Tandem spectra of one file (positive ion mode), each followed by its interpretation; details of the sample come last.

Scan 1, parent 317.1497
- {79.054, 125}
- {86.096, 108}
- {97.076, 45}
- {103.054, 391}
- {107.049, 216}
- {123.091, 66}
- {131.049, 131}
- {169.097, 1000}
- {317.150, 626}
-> The ion is C17H21N2O4+. (p = 1.00). RT = 4.0 min.
Assigned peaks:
  79.054 = C6H7+
  86.096 = C5H12N+
  97.076 = C5H9N2+
  103.054 = C8H7+
  107.049 = C7H7O+
  123.091 = C7H11N2+
  131.049 = C9H7O+
  169.097 = C8H13N2O2+
  317.150 = C17H21N2O4+ precursor

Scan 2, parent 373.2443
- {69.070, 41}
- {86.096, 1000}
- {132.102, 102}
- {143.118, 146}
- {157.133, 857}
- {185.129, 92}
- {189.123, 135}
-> C17H33N4O5+; most likely C17H32N4O5 as [M+H]+. No structure assigned. Likely class: Polypeptides. (p = 0.96). RT = 4.0 min.
Assigned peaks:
  69.070 = C5H9+
  86.096 = C5H12N+
  132.102 = C6H14NO2+
  143.118 = C7H15N2O+
  157.133 = C8H17N2O+
  185.129 = C9H17N2O2+
  189.123 = C8H17N2O3+

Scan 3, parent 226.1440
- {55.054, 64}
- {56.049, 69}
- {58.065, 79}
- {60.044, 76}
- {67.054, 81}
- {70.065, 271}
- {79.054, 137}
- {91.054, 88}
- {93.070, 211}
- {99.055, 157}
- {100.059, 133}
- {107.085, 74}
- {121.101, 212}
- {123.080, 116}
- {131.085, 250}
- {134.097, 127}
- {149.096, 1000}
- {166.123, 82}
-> The ion is C12H20NO3+. (p = 1.00). RT = 4.0 min.
Assigned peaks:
  55.054 = C4H7+
  56.049 = C3H6N+
  58.065 = C3H8N+
  60.044 = C2H6NO+
  67.054 = C5H7+
  70.065 = C4H8N+
  79.054 = C6H7+
  91.054 = C7H7+
  93.070 = C7H9+
  107.085 = C8H11+
  121.101 = C9H13+
  123.080 = C8H11O+
  131.085 = C10H11+ (loss of C2H9NO3)
  134.097 = C9H12N+ (loss of C3H8O3)
  149.096 = C10H13O+ (loss of C2H7NO2)
  166.123 = C10H16NO+ (loss of C2H4O2)

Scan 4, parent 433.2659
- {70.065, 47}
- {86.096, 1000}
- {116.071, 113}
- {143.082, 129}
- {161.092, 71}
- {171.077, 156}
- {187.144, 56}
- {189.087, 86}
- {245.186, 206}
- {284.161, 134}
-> C19H37N4O7+; most likely C19H36N4O7 as [M+H]+. No structure assigned. (p = 0.99). RT = 4.0 min.
Assigned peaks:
  70.065 = C4H8N+
  86.096 = C5H12N+
  116.071 = C5H10NO2+
  143.082 = C6H11N2O2+
  161.092 = C6H13N2O3+
  171.077 = C7H11N2O3+
  187.144 = C9H19N2O2+
  189.087 = C7H13N2O4+
  245.186 = C12H25N2O3+
  284.161 = C15H24O5+•

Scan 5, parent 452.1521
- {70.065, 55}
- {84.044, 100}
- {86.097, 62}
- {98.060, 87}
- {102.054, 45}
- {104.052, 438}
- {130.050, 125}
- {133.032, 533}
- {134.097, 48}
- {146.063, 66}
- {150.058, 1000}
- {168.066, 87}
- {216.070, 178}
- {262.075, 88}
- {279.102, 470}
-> C17H30N3O7S2+; most likely C17H29N3O7S2 as [M+H]+. No structure assigned. (p = 0.99). RT = 4.0 min.
Assigned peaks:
  70.065 = C4H8N+
  84.044 = C4H6NO+
  86.097 = C5H12N+
  98.060 = C5H8NO+
  102.054 = C4H8NO2+
  104.052 = C4H10NS+
  130.050 = C5H8NO3+
  133.032 = C5H9O2S+
  134.097 = C9H12N+
  146.063 = C6H12NOS+
  150.058 = C5H12NO2S+
  168.066 = C8H10NO3+
  216.070 = C9H14NO3S+
  262.075 = C10H16NO5S+
  279.102 = C10H19N2O5S+
Possible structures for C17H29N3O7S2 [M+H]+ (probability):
  CSCCC(NC(=O)CCC(NC(=O)C(CCSC)NC(C)=O)C(=O)O)C(=O)O (in silico) (22%)
  other (78%)

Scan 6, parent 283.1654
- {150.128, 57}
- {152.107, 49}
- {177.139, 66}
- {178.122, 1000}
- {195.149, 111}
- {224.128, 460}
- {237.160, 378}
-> C14H23N2O4+; most likely C14H22N2O4 as [M+H]+. No structure assigned. Likely class: Carboxylic acids and derivatives. (p = 0.87). RT = 4.0 min.
Assigned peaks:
  150.128 = C10H16N+
  152.107 = C9H14NO+
  177.139 = C11H17N2+
  178.122 = C11H16NO+
  195.149 = C11H19N2O+ (loss of C3H4O3)
  224.128 = C12H18NO3+ (loss of C2H5NO)
  237.160 = C13H21N2O2+ (loss of CH2O2)

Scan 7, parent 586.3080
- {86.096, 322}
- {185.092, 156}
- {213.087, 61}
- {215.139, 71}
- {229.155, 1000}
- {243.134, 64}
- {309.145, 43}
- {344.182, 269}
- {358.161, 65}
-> C26H44N5O10+; most likely C26H43N5O10 as [M+H]+. No structure assigned. Likely class: Polypeptides. (p = 0.98). RT = 4.0 min.
Assigned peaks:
  86.096 = C5H12N+
  185.092 = C8H13N2O3+
  213.087 = C9H13N2O4+
  215.139 = C10H19N2O3+
  229.155 = C11H21N2O3+
  243.134 = C11H19N2O4+
  309.145 = C15H21N2O5+
  344.182 = C15H26N3O6+
  358.161 = C15H24N3O7+

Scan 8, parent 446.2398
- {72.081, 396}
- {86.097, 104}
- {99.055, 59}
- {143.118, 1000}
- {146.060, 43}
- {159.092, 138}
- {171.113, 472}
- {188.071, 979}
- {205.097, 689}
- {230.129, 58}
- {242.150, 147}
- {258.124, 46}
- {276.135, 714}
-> C22H32N5O5+; most likely C22H31N5O5 as [M+H]+. No structure assigned. (p = 0.99). RT = 4.0 min.
Assigned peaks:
  72.081 = C4H10N+
  86.097 = C5H12N+
  99.055 = C4H7N2O+
  143.118 = C7H15N2O+
  146.060 = C9H8NO+
  159.092 = C10H11N2+
  171.113 = C8H15N2O2+
  188.071 = C11H10NO2+
  205.097 = C11H13N2O2+
  230.129 = C13H16N3O+
  242.150 = C11H20N3O3+
  258.124 = C14H16N3O2+
  276.135 = C14H18N3O3+
Possible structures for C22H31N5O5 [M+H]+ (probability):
  CC(N)C(=O)NC(C(=O)NC(C)C(=O)NC(Cc1c[nH]c2ccccc12)C(=O)O)C(C)C (in silico) (12%)
  CC(NC(=O)C(C)NC(=O)C(N)C(C)C)C(=O)NC(Cc1c[nH]c2ccccc12)C(=O)O (in silico) (3%)
  other (85%)

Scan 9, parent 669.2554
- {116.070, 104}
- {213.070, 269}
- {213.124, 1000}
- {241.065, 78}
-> The ion is C28H41N6O11S+. (p = 0.94). RT = 4.1 min.
Assigned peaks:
  116.070 = C5H10NO2+
  213.124 = C10H17N2O3+

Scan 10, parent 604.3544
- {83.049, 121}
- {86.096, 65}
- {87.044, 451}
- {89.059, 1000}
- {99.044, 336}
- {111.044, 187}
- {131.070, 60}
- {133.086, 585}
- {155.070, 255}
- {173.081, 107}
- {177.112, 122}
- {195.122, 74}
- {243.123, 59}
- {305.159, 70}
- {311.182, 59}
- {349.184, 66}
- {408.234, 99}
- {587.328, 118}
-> C26H54NO14+; most likely C26H50O14 as [M+NH4]+. No structure assigned. (p = 0.95). RT = 4.1 min.
Assigned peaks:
  83.049 = C5H7O+
  87.044 = C4H7O2+
  89.059 = C4H9O2+
  99.044 = C5H7O2+
  111.044 = C6H7O2+
  131.070 = C6H11O3+
  133.086 = C6H13O3+
  155.070 = C8H11O3+
  173.081 = C8H13O4+
  177.112 = C8H17O4+
  195.122 = C8H19O5+
  243.123 = C12H19O5+
  305.159 = C14H25O7+
  587.328 = C26H51O14+ (loss of NH3)

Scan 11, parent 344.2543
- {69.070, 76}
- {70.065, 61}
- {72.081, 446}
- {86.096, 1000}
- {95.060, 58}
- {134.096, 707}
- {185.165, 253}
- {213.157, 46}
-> C17H34N3O4+; most likely C17H33N3O4 as [M+H]+. No structure assigned. Likely class: Polypeptides. (p = 0.94). RT = 4.1 min.
Assigned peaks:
  69.070 = C5H9+
  70.065 = C4H8N+
  72.081 = C4H10N+
  86.096 = C5H12N+
  95.060 = C5H7N2+
  134.096 = C9H12N+
  185.165 = C10H21N2O+

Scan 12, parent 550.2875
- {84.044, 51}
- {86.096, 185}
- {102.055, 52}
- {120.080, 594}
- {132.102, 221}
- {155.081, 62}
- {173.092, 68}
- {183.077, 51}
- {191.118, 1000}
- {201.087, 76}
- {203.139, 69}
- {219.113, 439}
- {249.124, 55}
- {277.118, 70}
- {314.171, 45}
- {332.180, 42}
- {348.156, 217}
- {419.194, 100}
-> C26H40N5O8+; most likely C26H39N5O8 as [M+H]+. No structure assigned. Likely class: Polypeptides. (p = 1.00). RT = 4.1 min.
Assigned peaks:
  84.044 = C4H6NO+
  86.096 = C5H12N+
  102.055 = C4H8NO2+
  120.080 = C8H10N+
  132.102 = C6H14NO2+
  155.081 = C7H11N2O2+
  173.092 = C7H13N2O3+
  183.077 = C8H11N2O3+
  191.118 = C11H15N2O+
  201.087 = C8H13N2O4+
  203.139 = C9H19N2O3+
  219.113 = C12H15N2O2+
  277.118 = C14H17N2O4+
  314.171 = C14H24N3O5+
  332.180 = C14H26N3O6+
  348.156 = C17H22N3O5+

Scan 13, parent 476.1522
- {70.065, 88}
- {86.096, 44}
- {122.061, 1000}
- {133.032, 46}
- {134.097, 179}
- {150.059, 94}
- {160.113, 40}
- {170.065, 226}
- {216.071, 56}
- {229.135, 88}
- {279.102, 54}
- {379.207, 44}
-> Unknown. RT = 4.1 min

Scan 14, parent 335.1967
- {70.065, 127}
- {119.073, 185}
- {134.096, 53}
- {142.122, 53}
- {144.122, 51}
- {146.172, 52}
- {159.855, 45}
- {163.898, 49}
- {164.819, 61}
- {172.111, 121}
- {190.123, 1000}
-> C18H27N2O4+; most likely C18H26N2O4 as [M+H]+. No structure assigned. (p = 0.92). RT = 4.2 min.
Assigned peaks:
  70.065 = C4H8N+
  119.073 = C8H9N+•
  134.096 = C9H12N+
  142.122 = C8H16NO+
  172.111 = C12H14N+
  190.123 = C12H16NO+
Possible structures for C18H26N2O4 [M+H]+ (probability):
  CC(=O)C(C)NC(Cc1ccccc1)C(=O)NC(C(=O)O)C(C)C (in silico) (14%)
  other (86%)

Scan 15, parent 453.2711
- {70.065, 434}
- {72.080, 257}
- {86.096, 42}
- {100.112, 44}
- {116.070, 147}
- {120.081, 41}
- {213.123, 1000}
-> C22H37N4O6+; most likely C22H36N4O6 as [M+H]+. No structure assigned. (p = 0.96). RT = 4.2 min.
Assigned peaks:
  70.065 = C4H8N+
  72.080 = C4H10N+
  86.096 = C5H12N+
  100.112 = C6H14N+
  116.070 = C5H10NO2+
  120.081 = C8H10N+
  213.123 = C10H17N2O3+

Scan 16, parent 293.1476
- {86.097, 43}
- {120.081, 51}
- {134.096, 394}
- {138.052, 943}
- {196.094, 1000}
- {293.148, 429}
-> C13H22N2NaO4+; most likely C13H22N2O4 as [M+Na]+. No structure assigned. Likely class: Carboxylic acids and derivatives. (p = 0.96). RT = 4.2 min.
Assigned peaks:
  86.097 = C5H12N+
  120.081 = C8H10N+
  134.096 = C9H12N+
  138.052 = C5H9NNaO2+
  196.094 = C8H15NNaO3+ (loss of C5H7NO)
  293.148 = C13H22N2NaO4+ precursor
Possible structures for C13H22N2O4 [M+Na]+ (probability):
  CCC(C)C(NC(C)=O)C(=O)N1CCCC1C(=O)O (in silico) (6%)
  CC(=O)NC(CC(C)C)C(=O)N1CCCC1C(=O)O (4%)
  other (90%)

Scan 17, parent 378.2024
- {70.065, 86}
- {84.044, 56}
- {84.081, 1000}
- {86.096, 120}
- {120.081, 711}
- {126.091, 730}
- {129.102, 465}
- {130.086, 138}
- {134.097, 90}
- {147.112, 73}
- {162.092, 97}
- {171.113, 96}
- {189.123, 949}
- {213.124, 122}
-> C19H28N3O5+; most likely C19H27N3O5 as [M+H]+. No structure assigned. (p = 0.98). RT = 4.2 min.
Assigned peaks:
  70.065 = C4H8N+
  84.044 = C4H6NO+
  84.081 = C5H10N+
  86.096 = C5H12N+
  120.081 = C8H10N+
  126.091 = C7H12NO+
  129.102 = C6H13N2O+
  130.086 = C6H12NO2+
  134.097 = C9H12N+
  147.112 = C6H15N2O2+
  162.092 = C10H12NO+
  171.113 = C8H15N2O2+
  189.123 = C8H17N2O3+
  213.124 = C10H17N2O3+
Possible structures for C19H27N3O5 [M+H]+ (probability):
  CC(=O)NCCCCC(NC(=O)C(Cc1ccccc1)NC(C)=O)C(=O)O (in silico) (18%)
  other (82%)

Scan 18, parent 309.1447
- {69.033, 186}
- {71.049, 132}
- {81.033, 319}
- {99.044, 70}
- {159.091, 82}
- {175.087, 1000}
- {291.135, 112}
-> C15H21N2O5+; most likely C15H20N2O5 as [M+H]+. No structure assigned. Likely class: Diazanaphthalenes. (p = 0.96). RT = 4.2 min.
Assigned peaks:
  69.033 = C4H5O+
  71.049 = C4H7O+
  81.033 = C5H5O+
  99.044 = C5H7O2+
  159.091 = C10H11N2+
  175.087 = C10H11N2O+
  291.135 = C15H19N2O4+ (loss of H2O)
Possible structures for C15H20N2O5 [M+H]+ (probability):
  Cc1cc2ncc(=O)n(CC(O)C(O)C(O)CO)c2cc1C (44%)
  other (56%)

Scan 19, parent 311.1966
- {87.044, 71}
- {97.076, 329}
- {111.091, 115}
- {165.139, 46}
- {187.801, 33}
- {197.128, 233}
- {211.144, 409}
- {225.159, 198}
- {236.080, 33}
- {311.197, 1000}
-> Ion formula probably C16H27N2O4+. (p = 0.53). RT = 4.2 min.
Assigned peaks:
  87.044 = C4H7O2+
  97.076 = C5H9N2+
  111.091 = C6H11N2+
  197.128 = C10H17N2O2+
  211.144 = C11H19N2O2+
  225.159 = C12H21N2O2+ (loss of C4H6O2)
  311.197 = C16H27N2O4+ precursor

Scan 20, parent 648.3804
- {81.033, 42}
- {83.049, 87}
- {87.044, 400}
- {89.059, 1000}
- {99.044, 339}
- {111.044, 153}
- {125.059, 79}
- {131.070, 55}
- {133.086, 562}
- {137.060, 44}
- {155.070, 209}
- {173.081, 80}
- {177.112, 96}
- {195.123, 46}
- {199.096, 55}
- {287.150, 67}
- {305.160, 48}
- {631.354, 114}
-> C28H58NO15+; most likely C28H54O15 as [M+NH4]+. No structure assigned. (p = 0.97). RT = 4.2 min.
Assigned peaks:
  81.033 = C5H5O+
  83.049 = C5H7O+
  87.044 = C4H7O2+
  89.059 = C4H9O2+
  99.044 = C5H7O2+
  111.044 = C6H7O2+
  125.059 = C7H9O2+
  131.070 = C6H11O3+
  133.086 = C6H13O3+
  137.060 = C8H9O2+
  155.070 = C8H11O3+
  173.081 = C8H13O4+
  177.112 = C8H17O4+
  195.123 = C8H19O5+
  199.096 = C10H15O4+
  287.150 = C14H23O6+
  305.160 = C14H25O7+
  631.354 = C28H55O15+ (loss of NH3)
Possible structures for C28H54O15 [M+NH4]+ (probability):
  OCCOCCOCCOCCOCCOCCOC1COC2C(OCCOCCOCCOCCOCCO)COC12 (in silico) (14%)
  other (86%)

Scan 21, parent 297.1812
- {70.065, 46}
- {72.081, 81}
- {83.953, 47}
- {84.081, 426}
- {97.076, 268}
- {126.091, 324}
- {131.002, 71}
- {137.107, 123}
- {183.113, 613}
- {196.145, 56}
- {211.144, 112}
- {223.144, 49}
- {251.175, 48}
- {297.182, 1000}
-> Ion formula probably C15H25N2O4+. (p = 0.85). RT = 4.2 min.
Assigned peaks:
  70.065 = C4H8N+
  72.081 = C4H10N+
  84.081 = C5H10N+
  97.076 = C5H9N2+
  126.091 = C7H12NO+
  137.107 = C8H13N2+
  183.113 = C9H15N2O2+
  211.144 = C11H19N2O2+ (loss of C4H6O2)
  223.144 = C12H19N2O2+ (loss of C3H6O2)
  251.175 = C14H23N2O2+ (loss of CH2O2)
  297.182 = C15H25N2O4+ precursor

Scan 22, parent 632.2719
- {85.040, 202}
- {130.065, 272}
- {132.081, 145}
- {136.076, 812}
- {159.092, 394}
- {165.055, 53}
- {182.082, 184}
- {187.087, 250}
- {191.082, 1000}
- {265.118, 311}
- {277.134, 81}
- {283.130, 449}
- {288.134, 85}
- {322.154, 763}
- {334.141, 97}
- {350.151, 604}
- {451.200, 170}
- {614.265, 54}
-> C33H38N5O8+; most likely C33H37N5O8 as [M+H]+. No structure assigned. Likely class: Polypeptides. (p = 1.00). RT = 4.3 min.
Assigned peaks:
  85.040 = C3H5N2O+
  130.065 = C9H8N+
  132.081 = C9H10N+
  136.076 = C8H10NO+
  159.092 = C10H11N2+
  165.055 = C9H9O3+
  182.082 = C9H12NO3+
  187.087 = C11H11N2O+
  191.082 = C10H11N2O2+
  265.118 = C13H17N2O4+
  277.134 = C18H17N2O+
  288.134 = C15H18N3O3+
  322.154 = C19H20N3O2+
Possible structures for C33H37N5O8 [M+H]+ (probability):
  CC(O)C(NC(=O)C(Cc1c[nH]c2ccccc12)NC(=O)C(N)Cc1ccc(O)cc1)C(=O)NC(Cc1ccc(O)cc1)C(=O)O (in silico) (11%)
  other (89%)

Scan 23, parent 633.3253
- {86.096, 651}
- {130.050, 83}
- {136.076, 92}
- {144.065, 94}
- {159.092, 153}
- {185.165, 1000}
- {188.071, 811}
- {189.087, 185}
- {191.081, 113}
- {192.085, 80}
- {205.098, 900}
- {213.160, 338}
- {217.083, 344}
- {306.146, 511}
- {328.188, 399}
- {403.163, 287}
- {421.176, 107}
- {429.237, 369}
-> C30H45N6O9+; most likely C30H44N6O9 as [M+H]+. No structure assigned. (p = 1.00). RT = 4.3 min.
Assigned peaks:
  86.096 = C5H12N+
  130.050 = C5H8NO3+
  136.076 = C8H10NO+
  144.065 = C6H10NO3+
  159.092 = C10H11N2+
  185.165 = C10H21N2O+
  188.071 = C11H10NO2+
  189.087 = C7H13N2O4+
  191.081 = C10H11N2O2+
  205.098 = C11H13N2O2+
  213.160 = C11H21N2O2+
  217.083 = C9H9N6O+
  403.163 = C21H25NO7+•

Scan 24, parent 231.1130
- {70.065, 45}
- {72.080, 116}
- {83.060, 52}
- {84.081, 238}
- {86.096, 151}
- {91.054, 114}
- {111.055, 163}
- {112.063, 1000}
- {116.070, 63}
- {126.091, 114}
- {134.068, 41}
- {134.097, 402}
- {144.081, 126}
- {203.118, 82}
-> The ion is C13H15N2O2+. (p = 1.00). RT = 4.3 min.
Assigned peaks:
  70.065 = C4H8N+
  72.080 = C4H10N+
  83.060 = C4H7N2+
  84.081 = C5H10N+
  91.054 = C7H7+
  111.055 = C5H7N2O+
  116.070 = C5H10NO2+
  126.091 = C7H12NO+
  134.097 = C9H12N+ (loss of C4H3NO2)
  144.081 = C10H10N+ (loss of C3H5NO2)
  203.118 = C12H15N2O+ (loss of CO)

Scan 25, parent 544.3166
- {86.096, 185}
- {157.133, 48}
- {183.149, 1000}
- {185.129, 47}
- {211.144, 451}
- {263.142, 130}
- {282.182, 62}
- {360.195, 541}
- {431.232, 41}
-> C25H46N5O6S+; most likely C25H45N5O6S as [M+H]+. No structure assigned. (p = 0.99). RT = 4.3 min.
Assigned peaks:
  86.096 = C5H12N+
  157.133 = C8H17N2O+
  183.149 = C10H19N2O+
  185.129 = C9H17N2O2+
  211.144 = C11H19N2O2+
  282.182 = C14H24N3O3+
  360.195 = C16H30N3O4S+
  431.232 = C19H35N4O5S+
Possible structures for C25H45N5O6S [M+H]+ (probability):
  CCC(C)C(N)C(=O)NC(C)C(=O)N1CCCC1C(=O)NC(C(=O)NC(CCSC)C(=O)O)C(C)CC (in silico) (5%)
  CCC(C)C(N)C(=O)NC(C)C(=O)N1CCCC1C(=O)NC(CC(C)C)C(=O)NC(CCSC)C(=O)O (in silico) (4%)
  CSCCC(NC(=O)C(CC(C)C)NC(=O)C1CCCN1C(=O)C(C)NC(=O)C(N)CC(C)C)C(=O)O (in silico) (3%)
  other (88%)

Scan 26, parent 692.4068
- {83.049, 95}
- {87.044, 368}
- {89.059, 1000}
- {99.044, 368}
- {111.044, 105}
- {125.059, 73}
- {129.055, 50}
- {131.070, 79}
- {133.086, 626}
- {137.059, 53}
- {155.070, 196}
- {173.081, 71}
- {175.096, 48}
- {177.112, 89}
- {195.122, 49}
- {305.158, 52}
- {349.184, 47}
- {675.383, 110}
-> C30H62NO16+; most likely C30H58O16 as [M+NH4]+. No structure assigned. (p = 0.98). RT = 4.4 min.
Assigned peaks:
  83.049 = C5H7O+
  87.044 = C4H7O2+
  89.059 = C4H9O2+
  99.044 = C5H7O2+
  111.044 = C6H7O2+
  125.059 = C7H9O2+
  129.055 = C6H9O3+
  131.070 = C6H11O3+
  133.086 = C6H13O3+
  137.059 = C8H9O2+
  155.070 = C8H11O3+
  173.081 = C8H13O4+
  175.096 = C8H15O4+
  177.112 = C8H17O4+
  195.122 = C8H19O5+
  305.158 = C14H25O7+

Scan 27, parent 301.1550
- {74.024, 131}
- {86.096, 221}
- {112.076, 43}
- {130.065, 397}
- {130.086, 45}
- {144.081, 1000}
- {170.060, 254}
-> The ion is C17H21N2O3+. (p = 0.99). RT = 4.4 min.
Assigned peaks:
  74.024 = C2H4NO2+
  86.096 = C5H12N+
  112.076 = C6H10NO+
  130.065 = C9H8N+
  130.086 = C6H12NO2+
  144.081 = C10H10N+
  170.060 = C11H8NO+

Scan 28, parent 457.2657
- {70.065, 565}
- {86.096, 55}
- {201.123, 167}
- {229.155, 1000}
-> The ion is C21H37N4O7+. (p = 1.00). RT = 4.4 min.
Assigned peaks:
  70.065 = C4H8N+
  86.096 = C5H12N+
  201.123 = C9H17N2O3+
  229.155 = C11H21N2O3+

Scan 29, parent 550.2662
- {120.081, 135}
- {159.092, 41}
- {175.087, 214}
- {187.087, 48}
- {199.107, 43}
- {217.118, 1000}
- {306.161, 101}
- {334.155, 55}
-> C29H36N5O6+; most likely C29H35N5O6 as [M+H]+. No structure assigned. Likely class: Polypeptides. (p = 1.00). RT = 4.5 min.
Assigned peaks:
  120.081 = C8H10N+
  159.092 = C10H11N2+
  175.087 = C10H11N2O+
  187.087 = C11H11N2O+
  199.107 = C9H15N2O3+
  217.118 = C9H17N2O4+
  306.161 = C19H20N3O+
  334.155 = C20H20N3O2+
Possible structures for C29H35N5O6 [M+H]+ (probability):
  CC(O)C(NC(=O)C1CCCN1C(=O)C(Cc1c[nH]c2ccccc12)NC(=O)C(N)Cc1ccccc1)C(=O)O (in silico) (21%)
  other (79%)

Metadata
Species: Amycolatopsis japonicum
Acquired on: Orbitrap ID-X
Preparation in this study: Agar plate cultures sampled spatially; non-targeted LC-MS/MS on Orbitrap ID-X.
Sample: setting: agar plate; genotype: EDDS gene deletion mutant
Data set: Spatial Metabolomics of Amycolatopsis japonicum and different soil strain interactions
